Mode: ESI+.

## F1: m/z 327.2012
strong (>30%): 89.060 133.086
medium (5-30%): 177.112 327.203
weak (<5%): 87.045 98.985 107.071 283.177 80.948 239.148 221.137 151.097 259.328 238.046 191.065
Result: Composition C14H31O8+; not identified further. Class: Organooxygen compounds. Retention time: 217 s.
Assigned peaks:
87.045 C4H7O2+
89.060 C4H9O2+
133.086 C6H13O3+
177.112 C8H17O4+
327.203 C14H31O8+ (precursor)

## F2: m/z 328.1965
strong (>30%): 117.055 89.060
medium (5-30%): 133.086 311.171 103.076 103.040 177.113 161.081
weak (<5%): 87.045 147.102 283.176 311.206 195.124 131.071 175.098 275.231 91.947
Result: Likely formula C13H26O8 ([M+NH4]+, ion C13H30NO8+). Retention time: 237 s.
Assigned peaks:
87.045 C4H7O2+
89.060 C4H9O2+
103.040 C4H7O3+
103.076 C5H11O2+
117.055 C5H9O3+
133.086 C6H13O3+
161.081 C7H13O4+
177.113 C8H17O4+
311.171 C13H27O8+ loss of NH3
Possible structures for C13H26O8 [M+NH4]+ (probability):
O=COCCOCCOCCOCCOCCOCCO (45%)
COC(=O)COCCOCCOCCOCCOCCO (11%)
other (44%)

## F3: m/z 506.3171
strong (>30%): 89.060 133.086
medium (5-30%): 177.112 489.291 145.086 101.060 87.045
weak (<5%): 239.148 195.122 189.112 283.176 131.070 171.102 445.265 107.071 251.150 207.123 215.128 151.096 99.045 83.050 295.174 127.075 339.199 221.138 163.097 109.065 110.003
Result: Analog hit: undecaethylene glycol | OCCOCCOCCOCCOCCOCCOCCOCCOCCOCCOCCO | [M+NH4]+ | delta -14.0157 | -CH2. Ion C21H48NO12+, neutral C21H44O12. Suggests one CH2 fewer (demethylated form or lower homolog). The link is tentative. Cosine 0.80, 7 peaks. Retention time: 244 s.
Assigned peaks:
87.045 C4H7O2+
89.060 C4H9O2+
131.070 C6H11O3+
133.086 C6H13O3+
163.097 C7H15O4+
177.112 C8H17O4+
207.123 C9H19O5+
221.138 C10H21O5+
489.291 C21H45O12+ loss of NH3

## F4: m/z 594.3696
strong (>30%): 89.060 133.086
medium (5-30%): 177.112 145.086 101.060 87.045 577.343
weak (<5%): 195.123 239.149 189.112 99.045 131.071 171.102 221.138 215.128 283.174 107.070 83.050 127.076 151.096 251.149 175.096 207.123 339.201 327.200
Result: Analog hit: dodecaethylene glycol | OCCOCCOCCOCCOCCOCCOCCOCCOCCOCCOCCOCCO | [M+NH4]+ | delta +30.0106 | +CH2O. So [M+NH4]+ of C25H52O14. The scaffold is a hypothesis. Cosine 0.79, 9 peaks. Retention time: 258 s.
Assigned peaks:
87.045 C4H7O2+
89.060 C4H9O2+
131.071 C6H11O3+
133.086 C6H13O3+
175.096 C8H15O4+
177.112 C8H17O4+
207.123 C9H19O5+
221.138 C10H21O5+
577.343 C25H53O14+ loss of NH3

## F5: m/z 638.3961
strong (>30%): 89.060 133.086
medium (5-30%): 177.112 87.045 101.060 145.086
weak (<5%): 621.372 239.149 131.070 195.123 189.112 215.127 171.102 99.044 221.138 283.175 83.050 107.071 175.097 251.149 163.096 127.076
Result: Likely formula C27H56O15 ([M+NH4]+, ion C27H60NO15+). Class: Glycerolipids. Retention time: 267 s.
Assigned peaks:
87.045 C4H7O2+
89.060 C4H9O2+
101.060 C5H9O2+
133.086 C6H13O3+
145.086 C7H13O3+
177.112 C8H17O4+
621.372 C27H57O15+ loss of NH3
Possible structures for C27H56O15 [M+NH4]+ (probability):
OCCOCCOCCOCCOCCOCCOCCOCCOCCOCCOCCOCOCCOCCO (11%)
OCCOCCOCCOCCOCCOCCOCC(O)COCCOCCOCCOCCOCCOCCO (in silico) (10%)
other (79%)

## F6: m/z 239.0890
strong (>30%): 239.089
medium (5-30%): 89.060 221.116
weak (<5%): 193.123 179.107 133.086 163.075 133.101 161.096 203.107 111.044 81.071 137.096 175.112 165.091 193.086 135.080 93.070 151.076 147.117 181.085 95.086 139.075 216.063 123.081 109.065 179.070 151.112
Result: Composition C10H16NaO5+; not identified further. This ion alone may not settle the call. Retention time: 279 s.
Assigned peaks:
81.071 C6H9+
89.060 C4H9O2+
93.070 C7H9+
95.086 C7H11+
109.065 C7H9O+
111.044 C6H7O2+
123.081 C8H11O+
133.086 C6H13O3+
135.080 C9H11O+
137.096 C9H13O+
139.075 C8H11O2+
151.076 C9H11O2+ loss of CH5NaO3
163.075 C10H11O2+ loss of H5NaO3
165.091 C10H13O2+ loss of H3NaO3
179.070 C10H11O3+ loss of H5NaO2
181.085 C8H14NaO3+ loss of C2H2O2
239.089 C10H16NaO5+ (precursor)

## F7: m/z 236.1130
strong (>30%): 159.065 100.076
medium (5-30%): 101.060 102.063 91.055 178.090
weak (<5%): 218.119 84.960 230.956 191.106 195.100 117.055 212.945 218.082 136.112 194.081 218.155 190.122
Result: Composition C9H18NO6+; not identified further. Retention time: 317 s.
Assigned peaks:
91.055 C7H7+
101.060 C5H9O2+
159.065 C7H11O4+ loss of C2H7NO2

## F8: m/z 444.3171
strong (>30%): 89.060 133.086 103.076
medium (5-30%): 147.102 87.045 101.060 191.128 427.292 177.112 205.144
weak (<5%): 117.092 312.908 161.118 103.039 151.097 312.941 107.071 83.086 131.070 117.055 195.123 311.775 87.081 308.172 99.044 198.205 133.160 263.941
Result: Likely formula C20H42O9 ([M+NH4]+, ion C20H46NO9+). Class: Organooxygen compounds. Retention time: 331 s.
Assigned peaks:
87.045 C4H7O2+
89.060 C4H9O2+
101.060 C5H9O2+
103.039 C4H7O3+
103.076 C5H11O2+
117.092 C6H13O2+
133.086 C6H13O3+
147.102 C7H15O3+
161.118 C8H17O3+
177.112 C8H17O4+
191.128 C9H19O4+
205.144 C10H21O4+
427.292 C20H43O9+ loss of NH3

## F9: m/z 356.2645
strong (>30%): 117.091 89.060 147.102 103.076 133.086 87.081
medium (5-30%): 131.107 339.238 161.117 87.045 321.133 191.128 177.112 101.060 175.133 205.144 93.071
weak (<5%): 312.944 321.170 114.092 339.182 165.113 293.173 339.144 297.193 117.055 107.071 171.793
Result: Likely formula C16H34O7 ([M+NH4]+, ion C16H38NO7+). Class: Organooxygen compounds. Retention time: 334 s.
Assigned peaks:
87.045 C4H7O2+
87.081 C5H11O+
89.060 C4H9O2+
93.071 C7H9+
101.060 C5H9O2+
103.076 C5H11O2+
117.091 C6H13O2+
131.107 C7H15O2+
133.086 C6H13O3+
147.102 C7H15O3+
161.117 C8H17O3+
175.133 C9H19O3+
177.112 C8H17O4+
191.128 C9H19O4+
339.238 C16H35O7+ loss of NH3
Possible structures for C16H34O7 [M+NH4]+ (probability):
CCCOCCOCCOCCOCCOCCOCCOC (26%)
COCCOCCOCCOCCOCCOCCOC(C)C (12%)
other (62%)

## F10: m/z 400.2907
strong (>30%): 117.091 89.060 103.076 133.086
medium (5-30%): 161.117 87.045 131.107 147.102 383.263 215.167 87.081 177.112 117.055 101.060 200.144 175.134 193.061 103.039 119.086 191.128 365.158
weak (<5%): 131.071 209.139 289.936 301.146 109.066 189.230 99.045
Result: Likely formula C18H38O8 ([M+NH4]+, ion C18H42NO8+). Class: Organooxygen compounds. Retention time: 344 s.
Assigned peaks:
87.045 C4H7O2+
87.081 C5H11O+
89.060 C4H9O2+
99.045 C5H7O2+
101.060 C5H9O2+
103.039 C4H7O3+
103.076 C5H11O2+
117.055 C5H9O3+
117.091 C6H13O2+
119.086 C9H11+
131.071 C6H11O3+
131.107 C7H15O2+
133.086 C6H13O3+
147.102 C7H15O3+
161.117 C8H17O3+
175.134 C9H19O3+
177.112 C8H17O4+
191.128 C9H19O4+
200.144 C14H18N+
209.139 C9H21O5+
215.167 C15H21N+•
Possible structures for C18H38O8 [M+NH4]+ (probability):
CCCOCCOCCOCCOCCOCCOCCOCCOC (34%)
COCCOCCOCCOCCOCCOCCOCCOC(C)C (5%)
other (61%)

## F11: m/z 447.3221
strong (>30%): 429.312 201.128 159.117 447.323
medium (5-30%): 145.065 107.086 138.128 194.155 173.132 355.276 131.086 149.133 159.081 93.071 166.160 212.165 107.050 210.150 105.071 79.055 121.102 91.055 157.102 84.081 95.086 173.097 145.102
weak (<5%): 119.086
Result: Composition C26H43N2O4+; not identified further. Retention time: 345 s.
Assigned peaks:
79.055 C6H7+
84.081 C5H10N+
91.055 C7H7+
93.071 C7H9+
95.086 C7H11+
105.071 C8H9+
107.050 C7H7O+
107.086 C8H11+
119.086 C9H11+
121.102 C9H13+
131.086 C10H11+
138.128 C9H16N+
145.065 C10H9O+
145.102 C11H13+
149.133 C11H17+
157.102 C12H13+
159.081 C11H11O+
159.117 C12H15+
166.160 C11H20N+
173.097 C12H13O+
173.132 C13H17+
194.155 C12H20NO+
201.128 C14H17O+
210.150 C12H20NO2+
212.165 C12H22NO2+
355.276 C23H35N2O+ loss of C3H8O3
429.312 C26H41N2O3+ loss of H2O
447.323 C26H43N2O4+ (precursor)

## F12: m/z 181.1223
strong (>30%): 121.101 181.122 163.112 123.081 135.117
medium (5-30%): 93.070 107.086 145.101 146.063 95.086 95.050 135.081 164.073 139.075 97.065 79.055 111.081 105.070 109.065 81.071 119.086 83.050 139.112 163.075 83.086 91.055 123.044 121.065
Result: Composition C11H17O2+; not identified further. Retention time: 348 s.
Assigned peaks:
79.055 C6H7+
81.071 C6H9+
83.050 C5H7O+ loss of C6H10O
83.086 C6H11+ loss of C5H6O2
91.055 C7H7+ loss of C4H10O2
93.070 C7H9+ loss of C4H8O2
95.050 C6H7O+ loss of C5H10O
95.086 C7H11+ loss of C4H6O2
97.065 C6H9O+ loss of C5H8O
105.070 C8H9+ loss of C3H8O2
107.086 C8H11+ loss of C3H6O2
109.065 C7H9O+ loss of C4H8O
111.081 C7H11O+ loss of C4H6O
119.086 C9H11+ loss of C2H6O2
121.065 C8H9O+ loss of C3H8O
121.101 C9H13+ loss of C2H4O2
123.044 C7H7O2+ loss of C4H10
123.081 C8H11O+ loss of C3H6O
135.081 C9H11O+ loss of C2H6O
135.117 C10H15+ loss of CH2O2
139.075 C8H11O2+ loss of C3H6
139.112 C9H15O+ loss of C2H2O
145.101 C11H13+ loss of 2 H2O
163.112 C11H15O+ loss of H2O
181.122 C11H17O2+ (precursor)

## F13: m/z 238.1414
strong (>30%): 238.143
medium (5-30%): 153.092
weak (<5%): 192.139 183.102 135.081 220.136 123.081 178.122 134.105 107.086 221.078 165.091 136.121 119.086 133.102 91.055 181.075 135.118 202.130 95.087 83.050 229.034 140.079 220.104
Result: Likely formula C11H21NO3 ([M+Na]+, ion C11H21NNaO3+). This ion alone may not settle the call. Retention time: 361 s.
Assigned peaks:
83.050 C5H7O+
91.055 C7H7+
95.087 C7H11+
107.086 C8H11+
119.086 C9H11+
123.081 C8H11O+
133.102 C10H13+
135.081 C9H11O+
135.118 C10H15+
153.092 C9H13O2+ loss of C2H8NNaO
165.091 C10H13O2+ loss of CH8NNaO
178.122 C9H17NNaO+ loss of C2H4O2
183.102 C10H15O3+ loss of CH6NNa
238.143 C11H21NNaO3+ (precursor)

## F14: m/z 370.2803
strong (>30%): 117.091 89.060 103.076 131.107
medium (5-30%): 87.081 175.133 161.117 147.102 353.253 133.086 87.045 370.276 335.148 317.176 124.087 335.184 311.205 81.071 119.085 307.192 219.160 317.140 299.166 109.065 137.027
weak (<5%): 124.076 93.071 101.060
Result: Likely formula C17H36O7 ([M+NH4]+, ion C17H40NO7+). Class: Organooxygen compounds. Retention time: 365 s.
Assigned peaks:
81.071 C6H9+
87.045 C4H7O2+
87.081 C5H11O+
89.060 C4H9O2+
93.071 C7H9+
101.060 C5H9O2+
103.076 C5H11O2+
109.065 C7H9O+
117.091 C6H13O2+
119.085 C9H11+
131.107 C7H15O2+
133.086 C6H13O3+
147.102 C7H15O3+
161.117 C8H17O3+
175.133 C9H19O3+
Possible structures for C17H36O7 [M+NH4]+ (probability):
CCCOCCOCCOCCOCCOCCOCCOCC (28%)
other (72%)

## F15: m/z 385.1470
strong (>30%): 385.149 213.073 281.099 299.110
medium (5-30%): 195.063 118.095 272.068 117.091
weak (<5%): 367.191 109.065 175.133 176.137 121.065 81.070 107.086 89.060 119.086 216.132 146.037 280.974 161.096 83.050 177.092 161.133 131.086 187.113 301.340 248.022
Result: Likely formula C16H26O9 ([M+Na]+, ion C16H26NaO9+). Retention time: 373 s.
Assigned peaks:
81.070 C6H9+
83.050 C5H7O+
89.060 C4H9O2+
107.086 C8H11+
109.065 C7H9O+
117.091 C6H13O2+
119.086 C9H11+
121.065 C8H9O+
131.086 C10H11+
161.096 C11H13O+
161.133 C12H17+
175.133 C9H19O3+
177.092 C11H13O2+
187.113 C13H15O+
195.063 C8H12NaO4+
213.073 C8H14NaO5+
281.099 C12H18NaO6+
385.149 C16H26NaO9+ (precursor)
Possible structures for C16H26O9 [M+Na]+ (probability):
CC(O)CC(=O)OC(C)CC(=O)OC(C)CC(=O)OC(C)CC(=O)O (46%)
CCC(O)C(=O)OC(CC)C(=O)OC(CC)C(=O)OC(CC)C(=O)O (4%)
other (50%)

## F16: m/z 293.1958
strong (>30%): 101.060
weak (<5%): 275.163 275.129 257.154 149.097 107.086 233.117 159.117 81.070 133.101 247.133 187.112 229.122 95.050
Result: Likely formula C14H28O6 ([M+H]+, ion C14H29O6+). Retention time: 377 s.
Assigned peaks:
101.060 C5H9O2+
Possible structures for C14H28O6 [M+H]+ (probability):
CCC(=O)OCCOCCOCCOCCOC(C)C (in silico) (5%)
CC(=O)OCC(C)OCC(C)OCC(C)OCC(C)O (in silico) (4%)
CC(=O)OC(C)COC(C)COC(C)COC(C)CO (in silico) (3%)
other (88%)

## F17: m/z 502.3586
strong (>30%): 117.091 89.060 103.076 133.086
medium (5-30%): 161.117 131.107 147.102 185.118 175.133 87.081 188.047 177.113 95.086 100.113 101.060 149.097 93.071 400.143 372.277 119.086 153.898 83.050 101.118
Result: Likely formula C23H48O10 ([M+NH4]+, ion C23H52NO10+). Class: Organooxygen compounds. Retention time: 388 s.
Assigned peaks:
83.050 C5H7O+
87.081 C5H11O+
89.060 C4H9O2+
93.071 C7H9+
95.086 C7H11+
101.060 C5H9O2+
103.076 C5H11O2+
117.091 C6H13O2+
119.086 C9H11+
131.107 C7H15O2+
133.086 C6H13O3+
147.102 C7H15O3+
149.097 C10H13O+
161.117 C8H17O3+
175.133 C9H19O3+
177.113 C8H17O4+
185.118 C10H17O3+
372.277 C20H38NO5+
Possible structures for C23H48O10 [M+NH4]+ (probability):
CCCOCCOCCOCCOCCOCCOCCOCCOCCOCCOCC (20%)
CCOCCOCCOCCOCCOCCOCCOCCOCCOCCOC(C)C (14%)
CCCCOCCOCCOCCOCCOCCOCCOCCOCCOCCOC (6%)
other (60%)

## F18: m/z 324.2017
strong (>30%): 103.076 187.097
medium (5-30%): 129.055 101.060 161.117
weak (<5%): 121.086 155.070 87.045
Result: Likely formula C14H26O7 ([M+NH4]+, ion C14H30NO7+). Retention time: 397 s.
Assigned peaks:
101.060 C5H9O2+
103.076 C5H11O2+
129.055 C6H9O3+
161.117 C8H17O3+

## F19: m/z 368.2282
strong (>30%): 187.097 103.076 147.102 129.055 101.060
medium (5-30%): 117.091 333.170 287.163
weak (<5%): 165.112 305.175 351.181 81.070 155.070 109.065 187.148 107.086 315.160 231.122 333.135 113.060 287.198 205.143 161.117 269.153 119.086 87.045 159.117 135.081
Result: Likely formula C16H30O8 ([M+NH4]+, ion C16H34NO8+). Retention time: 399 s.
Assigned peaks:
101.060 C5H9O2+
103.076 C5H11O2+
117.091 C6H13O2+
129.055 C6H9O3+
147.102 C7H15O3+
165.112 C7H17O4+
187.097 C9H15O4+

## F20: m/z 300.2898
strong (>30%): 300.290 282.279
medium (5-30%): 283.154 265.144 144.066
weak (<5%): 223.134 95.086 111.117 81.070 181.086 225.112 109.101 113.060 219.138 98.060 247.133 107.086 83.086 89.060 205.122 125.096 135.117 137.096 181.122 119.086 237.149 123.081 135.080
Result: Composition C18H38NO2+; not identified further. May be an in-source fragment. Retention time: 409 s.
Assigned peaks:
81.070 C6H9+
95.086 C7H11+
111.117 C8H15+
282.279 C18H36NO+ loss of H2O
300.290 C18H38NO2+ (precursor)

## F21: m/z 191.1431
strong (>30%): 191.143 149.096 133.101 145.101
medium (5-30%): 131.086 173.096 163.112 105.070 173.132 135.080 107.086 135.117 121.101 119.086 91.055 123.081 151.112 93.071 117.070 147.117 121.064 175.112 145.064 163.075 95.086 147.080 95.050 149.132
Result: Composition C13H19O+; not identified further. Retention time: 410 s.
Assigned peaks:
91.055 C7H7+
93.071 C7H9+ loss of C6H10O
95.050 C6H7O+ loss of C7H12
95.086 C7H11+ loss of C6H8O
105.070 C8H9+ loss of C5H10O
107.086 C8H11+ loss of C5H8O
117.070 C9H9+ loss of C4H10O
119.086 C9H11+ loss of C4H8O
121.064 C8H9O+ loss of C5H10
121.101 C9H13+ loss of C4H6O
123.081 C8H11O+ loss of C5H8
131.086 C10H11+ loss of C3H8O
133.101 C10H13+ loss of C3H6O
135.080 C9H11O+ loss of C4H8
135.117 C10H15+ loss of C3H4O
145.101 C11H13+ loss of C2H6O
147.080 C10H11O+ loss of C3H8
147.117 C11H15+ loss of C2H4O
149.096 C10H13O+ loss of C3H6
149.132 C11H17+ loss of C2H2O
151.112 C10H15O+ loss of C3H4
163.112 C11H15O+ loss of C2H4
173.132 C13H17+ loss of H2O
175.112 C12H15O+ loss of CH4
191.143 C13H19O+ (precursor)

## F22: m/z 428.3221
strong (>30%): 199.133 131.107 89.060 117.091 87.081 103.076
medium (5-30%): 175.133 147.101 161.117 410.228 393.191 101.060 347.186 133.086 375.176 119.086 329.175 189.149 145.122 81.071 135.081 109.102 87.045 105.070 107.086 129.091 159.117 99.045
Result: Likely formula C20H42O8 ([M+NH4]+, ion C20H46NO8+). Class: Organooxygen compounds. Retention time: 413 s.
Assigned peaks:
81.071 C6H9+
87.045 C4H7O2+
87.081 C5H11O+
89.060 C4H9O2+
99.045 C5H7O2+
101.060 C5H9O2+
103.076 C5H11O2+
105.070 C8H9+
107.086 C8H11+
109.102 C8H13+
117.091 C6H13O2+
119.086 C9H11+
129.091 C7H13O2+
131.107 C7H15O2+
133.086 C6H13O3+
135.081 C9H11O+
145.122 C8H17O2+
147.101 C7H15O3+
159.117 C12H15+
161.117 C8H17O3+
175.133 C9H19O3+
189.149 C10H21O3+
199.133 C11H19O3+

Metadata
Source given for the study: environmental samples
Mass spectrometer: Q Exactive
Preparation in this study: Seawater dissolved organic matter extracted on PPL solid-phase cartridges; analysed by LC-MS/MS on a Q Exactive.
Extract: PPL solid phase extraction
Setting: coastal survey (MBHUI)
Material: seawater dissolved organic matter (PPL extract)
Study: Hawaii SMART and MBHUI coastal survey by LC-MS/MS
Tags: DOM, Hawaii, Non-targeted LC-MS/MS
